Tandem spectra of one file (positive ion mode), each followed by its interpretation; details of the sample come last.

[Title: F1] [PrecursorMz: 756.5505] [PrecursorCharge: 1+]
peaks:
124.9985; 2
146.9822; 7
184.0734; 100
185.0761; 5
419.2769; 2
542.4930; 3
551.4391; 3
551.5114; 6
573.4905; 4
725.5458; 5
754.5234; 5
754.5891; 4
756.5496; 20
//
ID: C42H79NO8P+; most likely C42H78NO8P as [M+H]+. No structure assigned. tR 697 s.
Peaks:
  146.9822 C4H4O4P+
  756.5496 C42H79NO8P+ (precursor)

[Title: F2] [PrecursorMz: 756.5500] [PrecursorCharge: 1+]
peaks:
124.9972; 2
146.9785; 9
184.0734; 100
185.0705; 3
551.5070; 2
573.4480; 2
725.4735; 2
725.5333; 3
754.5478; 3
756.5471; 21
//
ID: C42H79NO8P+; most likely C42H78NO8P as [M+H]+. No structure assigned. Class: Glycerophospholipids. tR 699 s.

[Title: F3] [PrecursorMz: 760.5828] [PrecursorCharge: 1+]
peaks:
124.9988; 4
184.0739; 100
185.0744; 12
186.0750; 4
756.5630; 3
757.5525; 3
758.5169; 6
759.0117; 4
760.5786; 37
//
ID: Lipid: PC 34:1 (C42H82NO8P, [M+H]+). tR 704 s.

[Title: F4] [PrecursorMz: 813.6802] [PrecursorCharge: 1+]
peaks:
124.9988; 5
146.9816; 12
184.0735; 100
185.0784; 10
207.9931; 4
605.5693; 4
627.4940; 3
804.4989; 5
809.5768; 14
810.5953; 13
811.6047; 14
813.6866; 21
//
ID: C47H94N2O6P+; most likely C47H93N2O6P as [M+H]+. No structure assigned. tR 707 s.

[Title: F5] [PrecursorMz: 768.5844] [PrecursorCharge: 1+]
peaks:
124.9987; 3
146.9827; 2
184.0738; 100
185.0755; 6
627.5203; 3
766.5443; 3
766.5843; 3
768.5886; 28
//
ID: Ion formula C44H83NO7P+; adduct and structure open. tR 714 s.

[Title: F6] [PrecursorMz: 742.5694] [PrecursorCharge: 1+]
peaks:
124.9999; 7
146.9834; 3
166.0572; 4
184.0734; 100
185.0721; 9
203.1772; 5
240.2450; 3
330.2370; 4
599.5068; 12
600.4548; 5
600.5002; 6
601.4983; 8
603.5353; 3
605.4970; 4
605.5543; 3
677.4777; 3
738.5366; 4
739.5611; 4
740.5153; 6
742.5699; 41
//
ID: C42H81NO7P+; most likely C42H80NO7P as [M+H]+. No structure assigned. tR 716 s.
Peaks:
  124.9999 C2H6O4P+
  203.1772 C15H23+
  599.5068 C39H67O4+
  742.5699 C42H81NO7P+ (precursor)

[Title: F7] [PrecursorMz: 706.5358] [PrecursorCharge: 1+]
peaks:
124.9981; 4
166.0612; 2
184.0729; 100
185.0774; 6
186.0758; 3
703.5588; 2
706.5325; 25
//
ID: [M+H]+ of PC 30:0, C38H76NO8P (rule-based lipid annotation). tR 730 s.
Peaks:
  124.9981 C2H6O4P+
  706.5325 C38H77NO8P+ (precursor)

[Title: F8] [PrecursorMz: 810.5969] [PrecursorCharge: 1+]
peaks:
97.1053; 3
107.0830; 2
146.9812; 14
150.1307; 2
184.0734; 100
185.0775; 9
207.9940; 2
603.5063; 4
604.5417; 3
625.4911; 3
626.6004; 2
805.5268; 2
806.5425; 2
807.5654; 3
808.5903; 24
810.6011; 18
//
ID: C46H85NO8P+; most likely C46H84NO8P as [M+H]+. No structure assigned. tR 734 s.

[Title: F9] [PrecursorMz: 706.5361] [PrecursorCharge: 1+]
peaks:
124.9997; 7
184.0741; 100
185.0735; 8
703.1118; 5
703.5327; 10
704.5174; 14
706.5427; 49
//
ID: Fragments are those of a phosphatidylcholine. Mass fits PC 30:0, C38H76NO8P, as [M+H]+. tR 761 s.
Peaks:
  124.9997 C2H6O4P+
  706.5427 C38H77NO8P+ (precursor)

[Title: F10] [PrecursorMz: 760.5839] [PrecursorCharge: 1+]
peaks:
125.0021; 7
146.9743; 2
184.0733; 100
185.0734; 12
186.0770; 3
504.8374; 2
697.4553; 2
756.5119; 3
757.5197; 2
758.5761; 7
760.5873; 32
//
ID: phosphatidylcholine; PC 34:1; C42H82NO8P; [M+H]+. Only the total of carbons and double bonds is known. tR 974 s.

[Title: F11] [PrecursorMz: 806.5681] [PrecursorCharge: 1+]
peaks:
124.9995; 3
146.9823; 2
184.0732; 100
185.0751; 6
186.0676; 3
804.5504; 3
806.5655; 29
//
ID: C46H81NO8P+; most likely C46H80NO8P as [M+H]+. No structure assigned. tR 981 s.

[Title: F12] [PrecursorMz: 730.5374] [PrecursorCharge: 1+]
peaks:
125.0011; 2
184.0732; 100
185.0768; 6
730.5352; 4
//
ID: [M+H]+ of PC 32:2, C40H76NO8P (rule-based lipid annotation). Sum composition; the individual chains are not resolved. tR 983 s.

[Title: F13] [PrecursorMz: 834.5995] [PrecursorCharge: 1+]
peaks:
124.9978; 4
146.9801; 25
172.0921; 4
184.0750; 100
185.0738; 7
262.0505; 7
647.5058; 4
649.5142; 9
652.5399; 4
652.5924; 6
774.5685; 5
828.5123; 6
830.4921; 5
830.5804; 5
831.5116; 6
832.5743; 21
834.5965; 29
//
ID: Lipid PC 40:6 (C48H84NO8P, [M+H]+); chains and positions are not fixed. tR 989 s.
Peaks:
  124.9978 C2H6O4P+
  647.5058 C36H72O7P+
  834.5965 C48H85NO8P+ (precursor)

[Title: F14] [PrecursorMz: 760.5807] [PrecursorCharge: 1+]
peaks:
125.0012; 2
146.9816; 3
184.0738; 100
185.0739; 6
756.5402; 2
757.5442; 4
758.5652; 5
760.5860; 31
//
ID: C42H83NO8P+; most likely C42H82NO8P as [M+H]+. No structure assigned. tR 1005 s.

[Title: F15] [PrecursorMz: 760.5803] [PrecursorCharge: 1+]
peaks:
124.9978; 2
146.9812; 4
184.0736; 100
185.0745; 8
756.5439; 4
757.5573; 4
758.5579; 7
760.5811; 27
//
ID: C42H83NO8P+; most likely C42H82NO8P as [M+H]+. No structure assigned. tR 1007 s.

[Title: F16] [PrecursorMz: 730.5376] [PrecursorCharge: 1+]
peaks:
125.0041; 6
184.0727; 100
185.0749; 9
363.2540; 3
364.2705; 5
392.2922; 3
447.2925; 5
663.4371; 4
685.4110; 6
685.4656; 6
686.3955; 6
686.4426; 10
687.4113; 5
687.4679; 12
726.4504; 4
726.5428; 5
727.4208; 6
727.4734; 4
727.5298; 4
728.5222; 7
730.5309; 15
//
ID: Level 3: PC 32:2 | C40H76NO8P | [M+H]+. Sum composition; the individual chains are not resolved. tR 1016 s.

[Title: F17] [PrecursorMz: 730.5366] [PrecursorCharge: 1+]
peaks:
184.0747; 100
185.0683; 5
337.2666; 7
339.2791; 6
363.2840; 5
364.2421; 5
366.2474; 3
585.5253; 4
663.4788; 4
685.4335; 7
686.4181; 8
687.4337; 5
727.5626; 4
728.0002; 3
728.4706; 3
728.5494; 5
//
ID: [M+H]+ of PC 32:2, C40H76NO8P (rule-based lipid annotation). tR 1017 s.
Peaks:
  585.5253 C39H69O3+

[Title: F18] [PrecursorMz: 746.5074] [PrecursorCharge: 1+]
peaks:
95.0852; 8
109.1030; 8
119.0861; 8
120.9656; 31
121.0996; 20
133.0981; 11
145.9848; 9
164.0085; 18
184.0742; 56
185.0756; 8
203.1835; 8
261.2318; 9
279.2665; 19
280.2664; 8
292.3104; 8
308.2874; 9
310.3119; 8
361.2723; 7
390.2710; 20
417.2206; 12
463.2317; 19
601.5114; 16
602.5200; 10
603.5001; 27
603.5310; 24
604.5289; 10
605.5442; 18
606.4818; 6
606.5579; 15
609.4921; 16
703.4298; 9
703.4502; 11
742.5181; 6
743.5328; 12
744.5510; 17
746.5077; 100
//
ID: Precursor ion composition C43H73NO7P+; no structure assigned. tR 1021 s.
Peaks:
  95.0852 C7H11+
  109.1030 C8H13+
  119.0861 C9H11+
  121.0996 C9H13+
  279.2665 C19H35O+
  280.2664 C18H34NO+
  310.3119 C20H40NO+
  361.2723 C23H37O3+
  417.2206 C24H34O4P+
  604.5289 C38H70NO4+
  606.5579 C42H72NO+
  746.5077 C43H73NO7P+ (precursor)

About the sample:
Source given for the study: Mus musculus
Instrument: maXis 4G
Clinical group: diseased lung
Material: lung tissue
Dataset: Subset of metabolome from diseased human lung for protocol example
Keywords: diseased human lung metabolome
